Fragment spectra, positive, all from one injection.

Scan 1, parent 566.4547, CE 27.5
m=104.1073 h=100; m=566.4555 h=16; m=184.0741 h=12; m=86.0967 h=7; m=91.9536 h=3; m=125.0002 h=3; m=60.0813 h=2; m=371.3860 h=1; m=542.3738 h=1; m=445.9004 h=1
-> The ion is C30H65NO6P+. Likely class: Glycerophospholipids. Confidence 1.00. tR 6.7 min.
Peaks:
- 566.4555 C30H65NO6P+ (precursor)
- 184.0741 C5H15NO4P+
- 104.1073 C5H14NO+
- 86.0967 C5H12N+

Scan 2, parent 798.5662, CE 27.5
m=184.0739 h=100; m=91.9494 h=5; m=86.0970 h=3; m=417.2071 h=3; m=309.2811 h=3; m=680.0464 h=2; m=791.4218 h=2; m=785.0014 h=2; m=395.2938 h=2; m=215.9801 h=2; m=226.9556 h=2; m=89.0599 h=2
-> Lipid PC 36:4;O (C44H80NO9P, [M+H]+); chains and positions are not fixed. Confidence 0.96. tR 6.7 min.
Peaks:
- 184.0739 C5H15NO4P+

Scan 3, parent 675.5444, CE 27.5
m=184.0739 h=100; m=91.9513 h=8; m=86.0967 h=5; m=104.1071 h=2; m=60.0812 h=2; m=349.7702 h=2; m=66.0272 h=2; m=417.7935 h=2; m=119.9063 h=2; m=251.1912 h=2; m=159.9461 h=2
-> Fragments are those of a sphingomyelin. Mass fits SM 32:1;O2, C37H75N2O6P, as [M+H]+. tR 6.8 min.
Peaks:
- 184.0739 C5H15NO4P+
- 86.0967 C5H12N+

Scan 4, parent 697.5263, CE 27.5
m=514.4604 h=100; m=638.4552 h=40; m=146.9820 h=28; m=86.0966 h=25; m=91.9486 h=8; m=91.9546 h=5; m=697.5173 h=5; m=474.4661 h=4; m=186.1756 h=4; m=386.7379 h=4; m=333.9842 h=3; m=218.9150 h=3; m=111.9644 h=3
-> Lipid SM 32:1;O2 (C37H75N2O6P, [M+Na]+); chains and positions are not fixed. Confidence 0.94. tR 6.8 min.
Peaks:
- 638.4552 C34H66NNaO6P+ loss of C3H9N
- 146.9820 C2H5NaO4P+
- 86.0966 C5H12N+

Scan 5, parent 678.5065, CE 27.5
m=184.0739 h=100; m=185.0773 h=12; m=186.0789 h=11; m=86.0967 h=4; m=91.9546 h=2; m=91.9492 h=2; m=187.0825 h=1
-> C36H73NO8P+; most likely C36H72NO8P as [M+H]+. No structure assigned. Confidence 0.99. tR 6.9 min.
Peaks:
- 184.0739 C5H15NO4P+

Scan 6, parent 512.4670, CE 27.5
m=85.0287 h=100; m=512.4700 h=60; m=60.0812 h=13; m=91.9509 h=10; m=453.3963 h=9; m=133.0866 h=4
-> acylcarnitine; CAR 24:0; C31H61NO4; [M+H]+. tR 6.9 min.
Peaks:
- 512.4700 C31H62NO4+ (precursor)
- 453.3963 C28H53O4+ loss of C3H9N
- 85.0287 C4H5O2+
- 60.0812 C3H10N+

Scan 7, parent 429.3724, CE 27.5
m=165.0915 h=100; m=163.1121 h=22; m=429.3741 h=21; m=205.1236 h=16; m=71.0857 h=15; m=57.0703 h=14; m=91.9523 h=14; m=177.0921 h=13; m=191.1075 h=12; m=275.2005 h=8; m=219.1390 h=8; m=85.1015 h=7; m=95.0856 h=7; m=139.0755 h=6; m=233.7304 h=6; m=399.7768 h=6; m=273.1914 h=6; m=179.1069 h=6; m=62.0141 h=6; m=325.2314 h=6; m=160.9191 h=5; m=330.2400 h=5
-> The ion is C29H49O2+. Likely class: Prenol lipids. Confidence 0.98. tR 6.9 min.
Ranked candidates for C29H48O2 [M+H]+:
- Cc1c(C)c2c(c(C)c1O)CCC(C)(C=CCC(C)CCCC(C)CCCC(C)C)O2, p=0.26
- none of these, p=0.74
Peaks:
- 429.3741 C29H49O2+ (precursor)
- 275.2005 C18H27O2+
- 219.1390 C14H19O2+
- 205.1236 C13H17O2+
- 191.1075 C12H15O2+
- 179.1069 C11H15O2+
- 177.0921 C11H13O2+
- 165.0915 C10H13O2+
- 163.1121 C11H15O+
- 139.0755 C8H11O2+
- 95.0856 C7H11+
- 85.1015 C6H13+
- 71.0857 C5H11+
- 57.0703 C4H9+

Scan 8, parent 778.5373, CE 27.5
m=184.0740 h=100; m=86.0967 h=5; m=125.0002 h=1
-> C44H77NO8P+; most likely C44H76NO8P as [M+H]+. No structure assigned. Likely class: Glycerophospholipids. Confidence 0.97. tR 7.0 min.
Peaks:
- 184.0740 C5H15NO4P+
- 86.0967 C5H12N+

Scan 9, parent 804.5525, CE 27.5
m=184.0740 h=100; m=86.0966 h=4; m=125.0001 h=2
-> C46H79NO8P+; most likely C46H78NO8P as [M+H]+. No structure assigned. Likely class: Glycerophospholipids. Confidence 0.98. tR 7.0 min.
Peaks:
- 184.0740 C5H15NO4P+
- 86.0966 C5H12N+

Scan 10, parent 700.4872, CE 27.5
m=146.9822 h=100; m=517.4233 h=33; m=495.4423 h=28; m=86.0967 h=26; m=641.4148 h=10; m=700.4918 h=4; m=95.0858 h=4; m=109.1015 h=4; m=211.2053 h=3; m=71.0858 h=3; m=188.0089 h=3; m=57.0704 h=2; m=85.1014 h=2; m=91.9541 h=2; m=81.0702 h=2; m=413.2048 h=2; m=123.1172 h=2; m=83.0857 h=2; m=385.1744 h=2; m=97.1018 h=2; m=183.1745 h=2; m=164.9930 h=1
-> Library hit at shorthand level: PC 28:0 | C36H72NO8P | [M+Na]+. tR 7.0 min.
Peaks:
- 700.4918 C36H72NNaO8P+ (precursor)
- 413.2048 C19H35NaO6P+
- 211.2053 C14H27O+
- 146.9822 C2H5NaO4P+
- 123.1172 C9H15+
- 109.1015 C8H13+
- 97.1018 C7H13+
- 95.0858 C7H11+
- 86.0967 C5H12N+
- 85.1014 C6H13+
- 83.0857 C6H11+
- 81.0702 C6H9+
- 71.0858 C5H11+
- 57.0704 C4H9+

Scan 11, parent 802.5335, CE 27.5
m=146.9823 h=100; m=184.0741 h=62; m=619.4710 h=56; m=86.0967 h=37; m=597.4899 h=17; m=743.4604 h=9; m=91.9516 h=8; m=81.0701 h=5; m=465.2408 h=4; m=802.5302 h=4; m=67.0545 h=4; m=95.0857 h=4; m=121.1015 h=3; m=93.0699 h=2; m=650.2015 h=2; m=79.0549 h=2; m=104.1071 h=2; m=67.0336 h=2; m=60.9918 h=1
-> Lipid PC 36:5 (C44H78NO8P, [M+Na]+); chains and positions are not fixed. Confidence 0.91. tR 7.0 min.
Peaks:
- 802.5302 C44H78NNaO8P+ (precursor)
- 743.4604 C41H69NaO8P+ loss of C3H9N
- 146.9823 C2H5NaO4P+
- 86.0967 C5H12N+
- 81.0701 C6H9+

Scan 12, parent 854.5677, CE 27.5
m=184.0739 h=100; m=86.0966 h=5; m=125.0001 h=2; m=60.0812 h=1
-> Lipid PC 42:10 (C50H80NO8P, [M+H]+); chains and positions are not fixed. Confidence 0.98. tR 7.0 min.
Peaks:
- 184.0739 C5H15NO4P+
- 86.0966 C5H12N+

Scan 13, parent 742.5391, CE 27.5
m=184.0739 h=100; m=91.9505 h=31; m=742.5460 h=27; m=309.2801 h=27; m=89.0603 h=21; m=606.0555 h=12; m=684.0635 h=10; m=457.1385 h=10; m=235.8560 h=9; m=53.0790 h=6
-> Level 4: C41H77NO8P+. tR 7.0 min.
Peaks:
- 742.5460 C41H77NO8P+ (precursor)
- 309.2801 C20H37O2+
- 184.0739 C5H15NO4P+

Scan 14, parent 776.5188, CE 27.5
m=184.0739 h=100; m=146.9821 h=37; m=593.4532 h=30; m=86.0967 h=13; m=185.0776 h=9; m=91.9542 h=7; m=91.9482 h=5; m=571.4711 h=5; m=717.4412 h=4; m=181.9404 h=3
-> The ion is C42H76NNaO8P+. Confidence 0.99. tR 7.1 min.
Peaks:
- 146.9821 C2H5NaO4P+
- 86.0967 C5H12N+

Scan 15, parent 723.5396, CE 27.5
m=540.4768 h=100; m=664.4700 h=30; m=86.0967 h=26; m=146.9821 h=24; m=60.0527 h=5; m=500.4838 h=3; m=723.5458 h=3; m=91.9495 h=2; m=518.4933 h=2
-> Lipid SM 34:2;O2 (C39H77N2O6P, [M+Na]+); chains and positions are not fixed. Confidence 0.99. tR 7.1 min.
Peaks:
- 723.5458 C39H77N2NaO6P+ (precursor)
- 664.4700 C36H68NNaO6P+ loss of C3H9N
- 146.9821 C2H5NaO4P+
- 86.0967 C5H12N+

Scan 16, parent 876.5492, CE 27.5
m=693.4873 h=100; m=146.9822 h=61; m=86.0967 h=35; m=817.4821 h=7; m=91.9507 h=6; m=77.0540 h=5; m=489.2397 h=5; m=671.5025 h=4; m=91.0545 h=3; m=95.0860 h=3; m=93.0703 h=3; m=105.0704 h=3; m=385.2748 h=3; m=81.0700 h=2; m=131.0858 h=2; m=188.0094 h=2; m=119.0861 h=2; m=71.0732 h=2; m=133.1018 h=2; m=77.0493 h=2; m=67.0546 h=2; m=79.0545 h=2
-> C50H80NNaO8P+; most likely C50H80NO8P as [M+Na]+. No structure assigned. Likely class: Glycerophospholipids. Confidence 0.96. tR 7.1 min.
Peaks:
- 817.4821 C47H71NaO8P+ loss of C3H9N
- 146.9822 C2H5NaO4P+
- 86.0967 C5H12N+

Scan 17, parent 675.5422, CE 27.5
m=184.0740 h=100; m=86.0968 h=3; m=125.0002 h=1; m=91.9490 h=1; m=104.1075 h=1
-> Level 3: SM 32:1;O2 | C37H75N2O6P | [M+H]+. tR 7.2 min.
Peaks:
- 184.0740 C5H15NO4P+

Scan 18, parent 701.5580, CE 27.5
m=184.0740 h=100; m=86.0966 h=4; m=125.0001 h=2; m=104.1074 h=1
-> C39H78N2O6P+; most likely C39H77N2O6P as [M+H]+. No structure assigned. Likely class: Sphingolipids. Confidence 1.00. tR 7.2 min.
Peaks:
- 184.0740 C5H15NO4P+

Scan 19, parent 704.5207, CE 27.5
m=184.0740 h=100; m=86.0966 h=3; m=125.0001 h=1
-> Lipid PC 30:1 (C38H74NO8P, [M+H]+); chains and positions are not fixed. Confidence 0.99. tR 7.2 min.
Peaks:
- 184.0740 C5H15NO4P+

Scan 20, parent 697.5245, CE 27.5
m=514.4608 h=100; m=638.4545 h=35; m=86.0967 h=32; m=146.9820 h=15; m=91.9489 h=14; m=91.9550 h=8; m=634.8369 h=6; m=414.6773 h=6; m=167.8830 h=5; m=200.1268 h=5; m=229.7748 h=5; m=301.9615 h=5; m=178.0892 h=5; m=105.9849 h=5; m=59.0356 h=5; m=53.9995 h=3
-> Lipid SM 32:1;O2 (C37H75N2O6P, [M+Na]+); chains and positions are not fixed. Confidence 0.91. tR 7.2 min.
Peaks:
- 638.4545 C34H66NNaO6P+ loss of C3H9N
- 200.1268 C8H19NNaO3+
- 146.9820 C2H5NaO4P+
- 86.0967 C5H12N+

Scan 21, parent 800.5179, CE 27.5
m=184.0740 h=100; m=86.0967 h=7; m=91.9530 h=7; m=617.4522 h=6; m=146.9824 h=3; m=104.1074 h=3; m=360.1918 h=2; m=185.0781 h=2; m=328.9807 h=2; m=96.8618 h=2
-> C46H75NO8P+; most likely C46H74NO8P as [M+H]+. No structure assigned. Likely class: Glycerophospholipids. Confidence 0.95. tR 7.2 min.
Peaks:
- 184.0740 C5H15NO4P+
- 86.0967 C5H12N+

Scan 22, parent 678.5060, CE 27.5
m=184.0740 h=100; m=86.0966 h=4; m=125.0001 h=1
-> C36H73NO8P+; most likely C36H72NO8P as [M+H]+. No structure assigned. Likely class: Glycerophospholipids. Confidence 1.00. tR 7.3 min.
Peaks:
- 184.0740 C5H15NO4P+

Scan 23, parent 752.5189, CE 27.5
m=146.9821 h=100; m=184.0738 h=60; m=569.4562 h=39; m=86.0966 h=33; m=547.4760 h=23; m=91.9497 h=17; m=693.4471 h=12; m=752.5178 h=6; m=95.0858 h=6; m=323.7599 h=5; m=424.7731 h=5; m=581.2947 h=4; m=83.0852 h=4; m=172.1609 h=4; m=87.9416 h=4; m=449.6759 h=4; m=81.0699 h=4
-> C40H76NNaO8P+; most likely C40H76NO8P as [M+Na]+. No structure assigned. Likely class: Glycerophospholipids. Confidence 0.95. tR 7.3 min.
Peaks:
- 752.5178 C40H76NNaO8P+ (precursor)
- 693.4471 C37H67NaO8P+ loss of C3H9N
- 547.4760 C35H63O4+
- 146.9821 C2H5NaO4P+
- 95.0858 C7H11+
- 86.0966 C5H12N+
- 83.0852 C6H11+

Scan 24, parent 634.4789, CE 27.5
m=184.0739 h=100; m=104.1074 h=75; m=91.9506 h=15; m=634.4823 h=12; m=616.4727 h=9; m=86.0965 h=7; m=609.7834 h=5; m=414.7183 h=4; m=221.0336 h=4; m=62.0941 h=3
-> C34H69NO7P+; most likely C34H68NO7P as [M+H]+. No structure assigned. Likely class: Glycerophospholipids. Confidence 0.99. tR 7.3 min.
Peaks:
- 634.4823 C34H69NO7P+ (precursor)
- 616.4727 C34H67NO6P+ loss of H2O
- 184.0739 C5H15NO4P+
- 104.1074 C5H14NO+
- 86.0965 C5H12N+

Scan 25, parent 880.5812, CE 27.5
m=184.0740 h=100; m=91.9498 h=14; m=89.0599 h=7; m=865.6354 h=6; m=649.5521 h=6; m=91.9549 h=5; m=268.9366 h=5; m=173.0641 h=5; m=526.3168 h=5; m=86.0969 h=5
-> phosphatidylcholine; PC 44:11; C52H82NO8P; [M+H]+. Only the total of carbons and double bonds is known. tR 7.3 min.
Peaks:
- 184.0740 C5H15NO4P+
- 86.0969 C5H12N+

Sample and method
Mass spectrometer: Thermo Q Exactive Orbitrap
Study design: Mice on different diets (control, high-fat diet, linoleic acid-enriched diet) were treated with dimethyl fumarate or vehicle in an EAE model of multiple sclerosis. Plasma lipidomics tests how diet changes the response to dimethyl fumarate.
Run type: pooled QC
Run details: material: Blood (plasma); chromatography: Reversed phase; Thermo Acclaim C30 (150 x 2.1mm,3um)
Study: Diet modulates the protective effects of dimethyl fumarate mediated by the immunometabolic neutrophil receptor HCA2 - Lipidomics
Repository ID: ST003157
